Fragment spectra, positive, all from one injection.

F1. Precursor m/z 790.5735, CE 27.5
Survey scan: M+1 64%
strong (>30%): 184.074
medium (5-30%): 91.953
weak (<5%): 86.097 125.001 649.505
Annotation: Level 3: PC O-38:7 | C46H80NO7P | [M+H]+. Sum composition; the individual chains are not resolved. RT = 462 s.
Peaks:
- 184.074: C5H15NO4P+

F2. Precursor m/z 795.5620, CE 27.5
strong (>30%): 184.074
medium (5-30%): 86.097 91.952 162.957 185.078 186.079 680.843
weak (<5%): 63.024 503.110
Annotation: Ion formula C42H81N2NaO8P+; adduct and structure open. Another ion of the same compound would help confirm this. RT = 462 s.
Peaks:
- 63.024: C5H3+
- 86.097: C5H12N+

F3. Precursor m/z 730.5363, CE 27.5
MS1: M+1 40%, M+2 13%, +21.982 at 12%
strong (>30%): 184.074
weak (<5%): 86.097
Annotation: Ion formula C40H77NO8P+; adduct and structure open. Class: Glycerophospholipids. RT = 464 s.
Peaks:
- 86.097: C5H12N+
- 184.074: C5H15NO4P+

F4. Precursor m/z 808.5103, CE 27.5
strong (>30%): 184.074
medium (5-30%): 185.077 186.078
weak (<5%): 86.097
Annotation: [M+H]+ of PS 38:6, C44H74NO10P. RT = 465 s.
Peaks:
- 86.097: C5H12N+
- 184.074: C5H15NO4P+

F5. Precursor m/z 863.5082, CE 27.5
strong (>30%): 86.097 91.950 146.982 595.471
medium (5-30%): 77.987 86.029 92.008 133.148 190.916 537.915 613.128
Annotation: Unknown. RT = 466 s

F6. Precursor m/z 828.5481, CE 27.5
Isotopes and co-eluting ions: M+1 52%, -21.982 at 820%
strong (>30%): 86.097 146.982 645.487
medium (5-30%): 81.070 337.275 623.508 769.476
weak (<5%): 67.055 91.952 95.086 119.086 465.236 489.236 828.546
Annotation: Likely formula C46H80NO8P ([M+Na]+, ion C46H80NNaO8P+). Class: Glycerophospholipids. RT = 468 s.
Peaks:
- 81.070: C6H9+
- 86.097: C5H12N+
- 95.086: C7H11+
- 146.982: C2H5NaO4P+
- 337.275: C21H37O3+
- 769.476: C43H71NaO8P+ (C3H9N lost)
- 828.546: precursor

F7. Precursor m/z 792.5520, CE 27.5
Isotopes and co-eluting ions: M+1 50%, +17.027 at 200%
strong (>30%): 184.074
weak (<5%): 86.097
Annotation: Ion formula probably C45H79NO8P+. RT = 468 s.
Peaks:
- 86.097: C5H12N+
- 184.074: C5H15NO4P+

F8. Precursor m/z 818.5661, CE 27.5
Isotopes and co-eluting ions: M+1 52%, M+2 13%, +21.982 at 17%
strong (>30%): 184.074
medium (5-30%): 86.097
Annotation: Likely formula C47H80NO8P ([M+H]+, ion C47H81NO8P+). Class: Glycerophospholipids. RT = 469 s.
Peaks:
- 86.097: C5H12N+
- 184.074: C5H15NO4P+

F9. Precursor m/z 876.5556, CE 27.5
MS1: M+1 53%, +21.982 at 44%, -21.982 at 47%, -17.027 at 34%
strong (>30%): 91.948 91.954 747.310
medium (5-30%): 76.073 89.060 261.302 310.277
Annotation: Unknown. RT = 469 s

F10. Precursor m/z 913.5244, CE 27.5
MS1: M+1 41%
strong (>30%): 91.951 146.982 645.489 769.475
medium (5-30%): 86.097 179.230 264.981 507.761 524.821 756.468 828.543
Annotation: Unassigned. RT = 469 s

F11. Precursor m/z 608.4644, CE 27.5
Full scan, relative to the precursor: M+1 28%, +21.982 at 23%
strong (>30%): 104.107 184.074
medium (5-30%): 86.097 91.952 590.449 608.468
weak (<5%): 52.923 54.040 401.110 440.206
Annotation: [M+H]+ of LPC 24:0, C32H66NO7P (rule-based lipid annotation). RT = 469 s.
Peaks:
- 86.097: C5H12N+
- 104.107: C5H14NO+
- 184.074: C5H15NO4P+
- 608.468: precursor

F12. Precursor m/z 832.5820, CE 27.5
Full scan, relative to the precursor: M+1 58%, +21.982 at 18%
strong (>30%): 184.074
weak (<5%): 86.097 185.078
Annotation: phosphatidylcholine; PC 40:7; C48H82NO8P; [M+H]+. RT = 471 s.
Peaks:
- 86.097: C5H12N+
- 184.074: C5H15NO4P+

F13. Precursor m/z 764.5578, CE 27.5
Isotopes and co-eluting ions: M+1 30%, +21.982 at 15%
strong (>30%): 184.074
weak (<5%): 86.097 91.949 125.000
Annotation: Lipid: PC O-36:6 (C44H78NO7P, [M+H]+). RT = 472 s.
Peaks:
- 184.074: C5H15NO4P+

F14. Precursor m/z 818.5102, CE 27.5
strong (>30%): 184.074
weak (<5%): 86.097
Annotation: [M+K]+ of PC 36:5, C44H78NO8P. Another ion of the same compound would help confirm this. RT = 472 s.
Peaks:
- 86.097: C5H12N+

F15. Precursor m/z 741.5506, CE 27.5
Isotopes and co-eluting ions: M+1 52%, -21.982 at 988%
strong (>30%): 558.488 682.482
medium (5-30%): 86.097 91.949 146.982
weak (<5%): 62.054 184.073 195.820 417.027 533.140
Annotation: Likely formula C39H79N2O7P ([M+Na]+, ion C39H79N2NaO7P+). Class: Sphingolipids. RT = 475 s.
Peaks:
- 86.097: C5H12N+
- 146.982: C2H5NaO4P+
- 682.482: C36H70NNaO7P+ (C3H9N lost)

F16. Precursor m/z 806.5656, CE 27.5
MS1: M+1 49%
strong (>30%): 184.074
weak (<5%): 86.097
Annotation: Level 3: PC 38:6 | C46H80NO8P | [M+H]+. RT = 477 s.
Peaks:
- 86.097: C5H12N+
- 184.074: C5H15NO4P+

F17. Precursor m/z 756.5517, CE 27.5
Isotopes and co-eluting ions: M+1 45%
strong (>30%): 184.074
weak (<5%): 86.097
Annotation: Level 3: PC 34:3 | C42H78NO8P | [M+H]+. Sum composition; the individual chains are not resolved. RT = 477 s.
Peaks:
- 86.097: C5H12N+
- 184.074: C5H15NO4P+

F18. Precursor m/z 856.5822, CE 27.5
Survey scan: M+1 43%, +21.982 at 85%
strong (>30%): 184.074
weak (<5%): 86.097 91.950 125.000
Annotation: [M+H]+ of PC 42:9, C50H82NO8P (rule-based lipid annotation). RT = 477 s.
Peaks:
- 184.074: C5H15NO4P+

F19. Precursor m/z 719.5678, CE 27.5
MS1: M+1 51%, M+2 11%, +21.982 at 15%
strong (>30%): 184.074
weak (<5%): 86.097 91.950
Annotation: Likely formula C39H79N2O7P ([M+H]+, ion C39H80N2O7P+). RT = 480 s.
Peaks:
- 184.074: C5H15NO4P+

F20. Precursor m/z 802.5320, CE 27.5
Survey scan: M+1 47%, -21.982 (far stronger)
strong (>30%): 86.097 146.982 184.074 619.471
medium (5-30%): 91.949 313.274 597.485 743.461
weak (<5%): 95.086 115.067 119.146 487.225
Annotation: Likely formula C44H78NO8P ([M+Na]+, ion C44H78NNaO8P+). Class: Glycerophospholipids. RT = 483 s.
Peaks:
- 86.097: C5H12N+
- 95.086: C7H11+
- 146.982: C2H5NaO4P+
- 313.274: C19H37O3+
- 487.225: C25H37NaO6P+
- 743.461: C41H69NaO8P+ (C3H9N lost)

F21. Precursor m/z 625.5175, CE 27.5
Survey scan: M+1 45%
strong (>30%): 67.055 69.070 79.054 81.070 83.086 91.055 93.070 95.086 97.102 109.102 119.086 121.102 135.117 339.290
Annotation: Likely formula C41H70O5 ([M+H-H2O]+, ion C41H69O4+). Class: Glycerolipids. RT = 483 s.
Peaks:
- 67.055: C5H7+
- 69.070: C5H9+
- 79.054: C6H7+
- 81.070: C6H9+
- 83.086: C6H11+
- 91.055: C7H7+
- 93.070: C7H9+
- 95.086: C7H11+
- 97.102: C7H13+
- 109.102: C8H13+
- 119.086: C9H11+
- 121.102: C9H13+
- 135.117: C10H15+
- 339.290: C21H39O3+

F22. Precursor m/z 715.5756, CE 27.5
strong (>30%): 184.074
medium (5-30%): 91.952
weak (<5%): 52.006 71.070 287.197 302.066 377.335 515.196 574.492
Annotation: [M+H]+ of SM 35:2;O2, C40H79N2O6P (rule-based lipid annotation). RT = 484 s.
Peaks:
- 184.074: C5H15NO4P+

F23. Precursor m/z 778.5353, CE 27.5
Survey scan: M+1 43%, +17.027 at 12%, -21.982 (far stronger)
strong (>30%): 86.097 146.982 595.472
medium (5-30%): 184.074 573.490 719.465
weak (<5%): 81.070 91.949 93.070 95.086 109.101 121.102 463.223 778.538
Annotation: Ion formula C42H78NNaO8P+; adduct and structure open. Class: Glycerophospholipids. RT = 486 s.
Peaks:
- 86.097: C5H12N+
- 95.086: C7H11+
- 146.982: C2H5NaO4P+
- 719.465: C39H69NaO8P+ (C3H9N lost)
- 778.538: precursor

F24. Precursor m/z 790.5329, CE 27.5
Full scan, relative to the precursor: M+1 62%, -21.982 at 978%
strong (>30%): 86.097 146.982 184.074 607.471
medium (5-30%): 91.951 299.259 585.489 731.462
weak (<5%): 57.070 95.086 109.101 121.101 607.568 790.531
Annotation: Ion formula C43H78NNaO8P+; adduct and structure open. Class: Glycerophospholipids. RT = 486 s.
Peaks:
- 86.097: C5H12N+
- 146.982: C2H5NaO4P+
- 299.259: C18H35O3+
- 731.462: C40H69NaO8P+ (C3H9N lost)
- 790.531: precursor

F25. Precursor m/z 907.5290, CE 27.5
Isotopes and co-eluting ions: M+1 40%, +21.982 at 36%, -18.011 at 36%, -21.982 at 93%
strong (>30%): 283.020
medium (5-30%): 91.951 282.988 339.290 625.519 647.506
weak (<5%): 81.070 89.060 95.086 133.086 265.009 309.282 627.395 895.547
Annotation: Likely formula C47H81O13P ([M+Na]+, ion C47H81NaO13P+). Class: Glycerophospholipids. RT = 486 s.
Peaks:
- 283.020: C6H13NaO9P+

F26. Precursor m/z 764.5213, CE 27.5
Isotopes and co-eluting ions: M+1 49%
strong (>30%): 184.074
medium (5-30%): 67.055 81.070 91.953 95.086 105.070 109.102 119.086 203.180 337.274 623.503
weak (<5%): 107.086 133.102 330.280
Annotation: Ion formula C43H75NO8P+; adduct and structure open. Class: Glycerophospholipids. RT = 487 s.
Peaks:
- 67.055: C5H7+
- 81.070: C6H9+
- 95.086: C7H11+
- 105.070: C8H9+
- 107.086: C8H11+
- 109.102: C8H13+
- 119.086: C9H11+
- 133.102: C10H13+
- 184.074: C5H15NO4P+
- 203.180: C15H23+
- 330.280: C22H36NO+
- 337.274: C21H37O3+

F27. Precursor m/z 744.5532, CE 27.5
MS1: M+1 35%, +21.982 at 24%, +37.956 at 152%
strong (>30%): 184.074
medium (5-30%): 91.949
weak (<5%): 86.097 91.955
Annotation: Ion formula C41H79NO8P+; adduct and structure open. Class: Glycerophospholipids. RT = 487 s.
Peaks:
- 184.074: C5H15NO4P+

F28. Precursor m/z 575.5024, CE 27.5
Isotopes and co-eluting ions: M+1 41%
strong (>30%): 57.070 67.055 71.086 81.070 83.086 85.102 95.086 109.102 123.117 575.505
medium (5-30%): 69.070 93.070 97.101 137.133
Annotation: Likely formula C37H68O5 ([M+H-H2O]+, ion C37H67O4+). Class: Glycerolipids. RT = 489 s.
Peaks:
- 57.070: C4H9+
- 67.055: C5H7+
- 69.070: C5H9+
- 71.086: C5H11+
- 81.070: C6H9+
- 83.086: C6H11+
- 85.102: C6H13+
- 93.070: C7H9+
- 95.086: C7H11+
- 97.101: C7H13+
- 109.102: C8H13+
- 123.117: C9H15+
- 137.133: C10H17+
- 575.505: precursor

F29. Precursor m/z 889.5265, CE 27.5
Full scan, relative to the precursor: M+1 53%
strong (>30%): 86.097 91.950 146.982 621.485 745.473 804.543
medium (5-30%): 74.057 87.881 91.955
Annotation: No annotation. RT = 489 s

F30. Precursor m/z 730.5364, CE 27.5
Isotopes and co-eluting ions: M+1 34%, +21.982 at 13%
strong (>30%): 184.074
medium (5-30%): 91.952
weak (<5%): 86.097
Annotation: Level 3: PC 32:2 | C40H76NO8P | [M+H]+. Only the total of carbons and double bonds is known. RT = 490 s.
Peaks:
- 184.074: C5H15NO4P+

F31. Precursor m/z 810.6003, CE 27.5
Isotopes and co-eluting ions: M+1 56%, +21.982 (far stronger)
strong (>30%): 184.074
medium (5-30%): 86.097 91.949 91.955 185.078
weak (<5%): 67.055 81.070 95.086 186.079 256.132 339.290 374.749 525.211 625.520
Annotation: phosphatidylcholine; PC 38:4; C46H84NO8P; [M+H]+. RT = 490 s.
Peaks:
- 86.097: C5H12N+
- 95.086: C7H11+
- 184.074: C5H15NO4P+

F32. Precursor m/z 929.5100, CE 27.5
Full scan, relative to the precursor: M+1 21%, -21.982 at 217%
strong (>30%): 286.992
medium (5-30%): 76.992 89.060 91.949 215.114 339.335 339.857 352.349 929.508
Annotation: Not annotated. RT = 490 s

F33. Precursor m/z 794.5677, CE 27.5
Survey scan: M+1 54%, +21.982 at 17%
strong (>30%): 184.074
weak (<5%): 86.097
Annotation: Likely formula C45H80NO8P ([M+H]+, ion C45H81NO8P+). Class: Glycerophospholipids. RT = 492 s.
Peaks:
- 86.097: C5H12N+
- 184.074: C5H15NO4P+

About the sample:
Organism or sample type: Mus musculus
Acquired on: Thermo Q Exactive Orbitrap
Sample metadata: medium: control diet; treatment: dimethyl fumarate; material: blood plasma; sample source: Plasma; diet: ctrl
Dataset: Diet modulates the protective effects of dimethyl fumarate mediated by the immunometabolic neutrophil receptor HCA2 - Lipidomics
